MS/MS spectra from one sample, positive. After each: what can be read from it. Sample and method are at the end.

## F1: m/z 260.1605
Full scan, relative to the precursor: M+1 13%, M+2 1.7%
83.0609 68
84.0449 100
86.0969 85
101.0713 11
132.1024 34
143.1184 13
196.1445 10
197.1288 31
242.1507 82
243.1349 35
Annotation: Ion C11H22N3O4+, likely [M+H]+ of C11H21N3O4; structure open. Class: Carboxylic acids and derivatives. Confidence 0.97. RT = 294 s CE 35.
Structure candidates for C11H21N3O4 [M+H]+, most likely first: Gln-Ile, CCC(C)C(NC(=O)C(N)CCC(N)=O)C(=O)O, p=0.10 | Gln-Leu, CC(C)CC(NC(=O)C(N)CCC(N)=O)C(=O)O, p=0.06 | other, p=0.84

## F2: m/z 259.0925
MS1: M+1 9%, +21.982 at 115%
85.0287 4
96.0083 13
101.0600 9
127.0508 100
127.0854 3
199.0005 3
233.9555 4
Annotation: Composition C10H15N2O6+; not identified further. Confidence 1.00. RT = 270 s CE 35.
Structure candidates for C10H14N2O6 [M+H]+, most likely first: 5-Methyluridine, Cc1cn(C2OC(CO)C(O)C2O)c(=O)[nH]c1=O, p=0.07 | 3-Methyluridine, Cn1c(=O)ccn(C2OC(CO)C(O)C2O)c1=O, p=0.04 | other, p=0.89

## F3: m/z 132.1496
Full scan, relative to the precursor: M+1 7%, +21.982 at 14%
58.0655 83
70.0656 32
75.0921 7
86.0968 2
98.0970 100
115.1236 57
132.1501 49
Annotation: Main product ions: 115.1236 C6H15N2+, 75.0921 C3H11N2+, 70.0656 C4H8N+, 58.0655 C3H8N+. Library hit: Bis(3-aminopropyl)amine; C6H17N3; [M+H]+; NCCCNCCCN. (Organonitrogen compounds). RT = 31 s CE 35.

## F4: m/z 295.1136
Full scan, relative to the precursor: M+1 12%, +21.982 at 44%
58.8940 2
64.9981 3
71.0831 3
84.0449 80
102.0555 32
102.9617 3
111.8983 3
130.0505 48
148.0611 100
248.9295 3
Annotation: Assigned ions: 148.0611 C5H10NO4+, 130.0505 C5H8NO3+, 84.0449 C4H6NO+. Composition C10H19N2O8+; not identified further. Class: Carboxylic acids and derivatives. Confidence 1.00. RT = 46 s CE 35.

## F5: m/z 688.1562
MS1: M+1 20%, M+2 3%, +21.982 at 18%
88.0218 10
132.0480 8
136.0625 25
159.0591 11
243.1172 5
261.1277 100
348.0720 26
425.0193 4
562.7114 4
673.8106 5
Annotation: C21H35N7O13P2S, seen as [M+H]+; assigned to 3'-Dephosphocoenzyme A, CC(C)(COP(=O)(O)OP(=O)(O)OCC1OC(n2cnc3c(N)ncnc32)C(O)C1O)C(O)C(=O)NCCC(=O)NCCS. Class: Purine nucleotides. Confidence 0.96. RT = 291 s CE 35.
Structure candidates for C21H35N7O13P2S [M+H]+, most likely first: 3'-Dephosphocoenzyme A, CC(C)(COP(=O)(O)OP(=O)(O)OCC1OC(n2cnc3c(N)ncnc32)C(O)C1O)C(O)C(=O)NCCC(=O)NCCS, p=0.96 | other, p=0.04

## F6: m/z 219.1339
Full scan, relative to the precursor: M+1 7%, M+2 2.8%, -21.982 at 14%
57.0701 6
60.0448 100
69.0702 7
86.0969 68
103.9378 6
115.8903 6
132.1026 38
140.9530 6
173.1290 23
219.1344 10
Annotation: Composition C9H19N2O4+; not identified further. Class: Carboxylic acids and derivatives. Confidence 1.00. RT = 287 s CE 35.

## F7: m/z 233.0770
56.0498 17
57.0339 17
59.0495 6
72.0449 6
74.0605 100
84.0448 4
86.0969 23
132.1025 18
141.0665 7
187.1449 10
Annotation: Composition C8H13N2O6+; not identified further. Confidence 0.97. RT = 300 s CE 35.
Structure candidates for C8H12N2O6 [M+H]+, most likely first: CC(NC(=O)C(=O)NC(C)C(=O)O)C(=O)O, p=0.17 | other, p=0.83

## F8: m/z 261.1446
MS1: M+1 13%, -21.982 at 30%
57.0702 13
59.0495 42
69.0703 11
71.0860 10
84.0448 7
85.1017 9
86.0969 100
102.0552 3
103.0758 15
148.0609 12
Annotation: Fragment formulas: 103.0758 C5H11O2+, 86.0969 C5H12N+, 59.0495 C3H7O+, 57.0702 C4H9+. Composition C11H21N2O5+; not identified further. Class: Carboxylic acids and derivatives. Confidence 1.00. RT = 290 s CE 35.

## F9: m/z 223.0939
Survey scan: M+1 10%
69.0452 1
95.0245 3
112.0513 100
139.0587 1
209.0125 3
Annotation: Composition C8H11N6O2+; not identified further. Class: Diazines. Confidence 1.00. RT = 47 s CE 35.

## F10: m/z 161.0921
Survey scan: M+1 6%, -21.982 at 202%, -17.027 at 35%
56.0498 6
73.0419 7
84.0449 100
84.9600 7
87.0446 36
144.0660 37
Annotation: Fragment formulas: 144.0660 C6H10NO3+, 87.0446 C4H7O2+, 84.0449 C4H6NO+, 56.0498 C3H6N+. Composition C6H13N2O3+; not identified further. Confidence 0.99. RT = 52 s CE 35.

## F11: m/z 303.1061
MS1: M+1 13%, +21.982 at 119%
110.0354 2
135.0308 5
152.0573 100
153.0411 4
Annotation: Fragments: 153.0411 C5H5N4O2+, 152.0573 C5H6N5O+, 135.0308 C5H3N4O+. Composition C10H11N10O2+; not identified further. Class: Imidazopyrimidines. Confidence 0.92. RT = 69 s CE 35.

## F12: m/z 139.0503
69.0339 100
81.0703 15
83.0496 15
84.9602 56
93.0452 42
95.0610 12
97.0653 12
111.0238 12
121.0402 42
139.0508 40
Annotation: Fragment formulas: 121.0402 C6H5N2O+, 95.0610 C5H7N2+, 93.0452 C5H5N2+, 83.0496 C5H7O+, 69.0339 C4H5O+. Ion C6H7N2O2+, likely [M+H]+ of C6H6N2O2; structure open. Confidence 0.96. RT = 87 s CE 35.
Structure candidates for C6H6N2O2 [M+H]+, most likely first: Urocanic acid, O=C(O)C=Cc1cnc[nH]1, p=0.44 | 2-(1H-pyrimidin-6-ylidene)acetic acid, O=C(O)C=C1C=CN=CN1, p=0.10 | 2-cyanoethyl-isoxazolin-5-one, N#CCCC1=NOC(=O)C1, p=0.03 | 1H-1,4-diazepine-7-carboxylic acid, O=C(O)C1=CC=NC=CN1, p=0.03 | 3-imino-4H-pyridine-2-carboxylic acid, N=C1CC=CN=C1C(=O)O, p=0.03 | other, p=0.37

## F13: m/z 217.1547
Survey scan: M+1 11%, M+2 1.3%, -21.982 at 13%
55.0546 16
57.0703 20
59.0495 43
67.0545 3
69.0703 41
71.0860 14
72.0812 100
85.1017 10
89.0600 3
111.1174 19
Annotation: Ion C10H21N2O3+, likely [M+H]+ of C10H20N2O3; structure open. Confidence 0.96. RT = 259 s CE 35.

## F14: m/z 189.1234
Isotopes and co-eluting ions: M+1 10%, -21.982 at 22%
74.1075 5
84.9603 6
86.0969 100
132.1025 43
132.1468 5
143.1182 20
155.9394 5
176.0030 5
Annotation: Peaks explained: 143.1182 C7H15N2O+, 132.1025 C6H14NO2+, 86.0969 C5H12N+. Ion C8H17N2O3+, likely [M+H]+ of C8H16N2O3; structure open. Confidence 0.96. RT = 301 s CE 35.
Structure candidates for C8H16N2O3 [M+H]+, most likely first: Gly-Ile, CCC(C)C(NC(=O)CN)C(=O)O, p=0.15 | Gly-Leu, CC(C)CC(NC(=O)CN)C(=O)O, p=0.12 | other, p=0.73

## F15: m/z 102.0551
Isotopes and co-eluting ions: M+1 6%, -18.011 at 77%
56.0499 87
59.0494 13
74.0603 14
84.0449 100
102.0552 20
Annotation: Composition C4H8NO2+; not identified further. Possibly formed in the source. Confidence 1.00. RT = 45 s CE 35.

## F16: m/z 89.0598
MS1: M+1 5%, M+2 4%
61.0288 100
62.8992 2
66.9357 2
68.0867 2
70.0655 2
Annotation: Composition C4H9O2+; not identified further. Confidence 1.00. RT = 128 s CE 35.
Structure candidates for C4H8O2 [M+H]+, most likely first: Ethyl acetate, CCOC(C)=O, p=0.08 | Isopropyl formate, CC(C)OC=O, p=0.04 | other, p=0.88

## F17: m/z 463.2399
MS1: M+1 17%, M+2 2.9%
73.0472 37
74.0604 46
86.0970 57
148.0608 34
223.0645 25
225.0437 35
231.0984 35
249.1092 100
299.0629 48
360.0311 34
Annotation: Fragment formulas: 249.1092 C9H17N2O6+, 86.0970 C5H12N+. Ion C19H35N4O9+, likely [M+H]+ of C19H34N4O9; structure open. Confidence 0.97. RT = 280 s CE 35.

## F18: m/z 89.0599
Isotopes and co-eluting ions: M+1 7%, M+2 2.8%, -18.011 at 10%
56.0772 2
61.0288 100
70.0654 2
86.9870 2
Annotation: Composition C4H9O2+; not identified further. Confidence 1.00. RT = 171 s CE 35.

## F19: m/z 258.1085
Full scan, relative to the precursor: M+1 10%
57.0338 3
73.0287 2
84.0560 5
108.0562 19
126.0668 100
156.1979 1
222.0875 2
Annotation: Ion C10H16N3O5+, likely [M+H]+ of C10H15N3O5; structure open. Class: Organooxygen compounds. Confidence 0.98. RT = 248 s CE 35.
Structure candidates for C10H15N3O5 [M+H]+, most likely first: CC(=O)c1ncn(C2OC(CO)C(O)C2O)c1N (in silico), p=0.15 | CC(=O)c1c[nH]c(=N)n1C1OC(CO)C(O)C1O (in silico), p=0.03 | other, p=0.82

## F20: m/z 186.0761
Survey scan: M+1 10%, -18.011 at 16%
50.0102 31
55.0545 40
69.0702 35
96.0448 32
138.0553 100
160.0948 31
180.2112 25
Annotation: Fragments: 138.0553 C7H8NO2+, 96.0448 C5H6NO+, 69.0702 C5H9+, 55.0545 C4H7+. Composition C8H12NO4+; not identified further. Confidence 0.99. RT = 266 s CE 35.

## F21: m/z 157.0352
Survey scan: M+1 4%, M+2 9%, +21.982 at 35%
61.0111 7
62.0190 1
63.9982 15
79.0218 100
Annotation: Main product ions: 79.0218 C2H7OS+, 61.0111 C2H5S+. Composition C4H13O2S2+; not identified further. Confidence 0.98. RT = 64 s CE 35.

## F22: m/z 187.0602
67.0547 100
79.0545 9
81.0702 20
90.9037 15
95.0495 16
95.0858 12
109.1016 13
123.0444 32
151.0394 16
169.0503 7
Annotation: Ion C8H11O5+, likely [M+H]+ of C8H10O5; structure open. Confidence 0.97. RT = 300 s CE 35.
Structure candidates for C8H10O5 [M+H]+, most likely first: Endothall, O=C(O)C1C2CCC(O2)C1C(=O)O, p=0.35 | 2-hydroxy-3-(2-methylidenecyclopropyl)butanedioic acid, C=C1CC1C(C(=O)O)C(O)C(=O)O, p=0.05 | 3-(2-hydroxy-4-methyl-5-oxo-2H-furan-3-yl)propanoic acid, CC1=C(CCC(=O)O)C(O)OC1=O, p=0.04 | other, p=0.56

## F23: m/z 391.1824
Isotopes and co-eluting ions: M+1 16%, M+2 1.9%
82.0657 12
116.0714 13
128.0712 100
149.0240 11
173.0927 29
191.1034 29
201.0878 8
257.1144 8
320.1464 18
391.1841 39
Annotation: Ion C15H27N4O8+, likely [M+H]+ of C15H26N4O8; structure open. Confidence 0.99. RT = 49 s CE 35.
Structure candidates for C15H26N4O8 [M+H]+, most likely first: alanyl-gamma-glutamyl-meso-diaminopimelic acid, CC(N)C(=O)NC(CCC(=O)NC(CCCC(N)C(=O)O)C(=O)O)C(=O)O, p=0.48 | CC(NC(=O)C(CCCC(N)C(=O)O)NC(=O)CCC(N)C(=O)O)C(=O)O, p=0.07 | other, p=0.45

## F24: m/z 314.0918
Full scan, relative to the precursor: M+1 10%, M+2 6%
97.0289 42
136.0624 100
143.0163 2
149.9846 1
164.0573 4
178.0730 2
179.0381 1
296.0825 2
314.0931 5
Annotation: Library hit: 5'-Deoxy-5'-(methylsulfinyl)adenosine; C11H15N5O4S; [M+H]+; C1(n2cnc3c(N)ncnc32)OC(CS(C)=O)C(O)C1O. RT = 217 s CE 35.

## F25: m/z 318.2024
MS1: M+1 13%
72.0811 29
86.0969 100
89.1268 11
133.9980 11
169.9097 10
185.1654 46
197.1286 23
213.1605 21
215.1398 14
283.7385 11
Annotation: Ion C14H28N3O5+, likely [M+H]+ of C14H27N3O5; structure open. Class: Polypeptides. Confidence 0.93. RT = 282 s CE 35.
Structure candidates for C14H27N3O5 [M+H]+, most likely first: Val-Ile-Ser, CCC(C)C(NC(=O)C(N)C(C)C)C(=O)NC(CO)C(=O)O, p=0.13 | Val-Leu-Ser, CC(C)CC(NC(=O)C(N)C(C)C)C(=O)NC(CO)C(=O)O, p=0.06 | Ile-Val-Ser, CCC(C)C(N)C(=O)NC(C(=O)NC(CO)C(=O)O)C(C)C, p=0.06 | Leu-Val-Ser, CC(C)CC(N)C(=O)NC(C(=O)NC(CO)C(=O)O)C(C)C, p=0.03 | other, p=0.72

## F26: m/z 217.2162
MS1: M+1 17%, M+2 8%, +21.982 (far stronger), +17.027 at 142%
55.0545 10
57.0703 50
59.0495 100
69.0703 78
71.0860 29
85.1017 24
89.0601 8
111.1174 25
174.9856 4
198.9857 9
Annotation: Fragments: 69.0703 C5H9+, 59.0495 C3H7O+, 57.0703 C4H9+. Ion C13H29O2+, likely [M+H]+ of C13H28O2; structure open. Confidence 0.99. RT = 8 s CE 35.

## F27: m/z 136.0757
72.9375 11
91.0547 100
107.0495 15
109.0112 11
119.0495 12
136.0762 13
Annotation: Composition C8H10NO+; not identified further. Possibly formed in the source. Confidence 1.00. RT = 169 s CE 35.

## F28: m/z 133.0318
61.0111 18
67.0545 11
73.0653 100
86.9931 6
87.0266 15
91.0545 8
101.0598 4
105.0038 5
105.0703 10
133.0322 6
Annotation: Assigned ions: 87.0266 C4H7S+, 73.0653 C4H9O+, 67.0545 C5H7+, 61.0111 C2H5S+. Composition C5H9O2S+; not identified further. Confidence 0.99. RT = 85 s CE 35.
Structure candidates for C5H8O2S [M+H]+, most likely first: C=CCOC(=O)SC (in silico), p=0.06 | 4,4-dimethyl-1,3-oxathiolan-2-one, CC1(C)COC(=O)S1, p=0.05 | other, p=0.89

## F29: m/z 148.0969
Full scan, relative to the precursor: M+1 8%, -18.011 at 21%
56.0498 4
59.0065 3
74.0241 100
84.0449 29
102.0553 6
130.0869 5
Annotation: Composition C6H14NO3+; not identified further. Class: Carboxylic acids and derivatives. Confidence 1.00. RT = 73 s CE 35.

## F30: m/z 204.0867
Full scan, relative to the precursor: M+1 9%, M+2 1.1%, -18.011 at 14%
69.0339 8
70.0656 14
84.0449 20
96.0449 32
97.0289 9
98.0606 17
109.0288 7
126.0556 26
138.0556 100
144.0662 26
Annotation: Main product ions: 138.0556 C7H8NO2+, 96.0449 C5H6NO+. Composition C8H14NO5+; not identified further. Class: Organooxygen compounds. Confidence 1.00. RT = 48 s CE 35.

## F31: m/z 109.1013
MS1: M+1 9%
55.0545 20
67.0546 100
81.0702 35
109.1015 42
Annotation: Composition C8H13+; not identified further. Possibly formed in the source. Confidence 1.00. RT = 255 s CE 35.

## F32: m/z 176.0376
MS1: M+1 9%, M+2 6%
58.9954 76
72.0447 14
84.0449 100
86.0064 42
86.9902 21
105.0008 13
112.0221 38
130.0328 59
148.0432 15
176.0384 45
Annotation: Composition C6H10NO3S+; not identified further. Class: Carboxylic acids and derivatives. Confidence 0.99. RT = 168 s CE 35.
Structure candidates for C6H9NO3S [M+H]+, most likely first: 2-acetyl-1,3-thiazolidine-4-carboxylic acid, CC(=O)C1NC(C(=O)O)CS1, p=0.27 | O=CCC1NC(C(=O)O)CS1 (in silico), p=0.03 | other, p=0.70

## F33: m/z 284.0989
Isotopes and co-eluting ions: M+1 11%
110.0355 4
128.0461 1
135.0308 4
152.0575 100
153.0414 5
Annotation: The precursor loses C5H8O4 (an anhydropentose) to 152.0575. Diagnostic: 152.0575 protonated guanine. Level 2: Guanosine | C10H13N5O5 | [M+H]+ | Nc1nc(=O)c2ncn(C3OC(CO)C(O)C3O)c2[nH]1. (Nucleosides, nucleotides, and analogues > Purine nucleosides). RT = 200 s CE 35.

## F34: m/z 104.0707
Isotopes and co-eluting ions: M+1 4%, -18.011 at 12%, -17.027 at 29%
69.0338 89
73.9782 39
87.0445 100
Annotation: Fragments: 87.0445 C4H7O2+, 69.0338 C4H5O+. Composition C4H10NO2+; not identified further. Confidence 1.00. RT = 47 s CE 35.

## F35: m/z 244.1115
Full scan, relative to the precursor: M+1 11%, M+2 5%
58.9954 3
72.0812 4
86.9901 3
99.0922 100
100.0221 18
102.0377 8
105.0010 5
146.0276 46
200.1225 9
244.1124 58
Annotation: Assigned ions: 200.1225 C9H18N3S+, 146.0276 C5H8NO2S+, 105.0010 C3H5O2S+, 102.0377 C4H8NS+, 100.0221 C4H6NS+, 99.0922 C5H11N2+. Best ion formula, uncertain: C10H18N3O2S+. Confidence 0.81. RT = 260 s CE 35.

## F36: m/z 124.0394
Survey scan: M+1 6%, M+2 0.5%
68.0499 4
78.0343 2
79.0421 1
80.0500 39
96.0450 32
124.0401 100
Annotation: Composition C6H6NO2+; not identified further. Class: Pyridines and derivatives. Confidence 1.00. RT = 82 s CE 35.

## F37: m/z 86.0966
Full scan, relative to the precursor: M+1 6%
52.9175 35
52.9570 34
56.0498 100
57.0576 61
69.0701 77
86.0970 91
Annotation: Composition C5H12N+; not identified further. Class: Organonitrogen compounds. Confidence 1.00. RT = 170 s CE 35.

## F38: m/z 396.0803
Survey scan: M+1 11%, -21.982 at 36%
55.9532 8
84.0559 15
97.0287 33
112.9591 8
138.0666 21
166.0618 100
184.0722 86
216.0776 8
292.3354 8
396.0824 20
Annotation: Best formula C12H18N3O10P as [M+H]+; not identified further. RT = 223 s CE 35.

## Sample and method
Species: Vibrio cholerae
Acquired on: Thermo Fusion Orbitrap
Study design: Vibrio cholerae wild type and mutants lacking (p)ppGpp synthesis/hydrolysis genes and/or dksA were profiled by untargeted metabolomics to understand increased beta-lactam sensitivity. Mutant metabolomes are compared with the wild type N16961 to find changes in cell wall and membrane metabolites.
Strain: N16961 background
Method: rp pos
Material: bacterial cells
Project: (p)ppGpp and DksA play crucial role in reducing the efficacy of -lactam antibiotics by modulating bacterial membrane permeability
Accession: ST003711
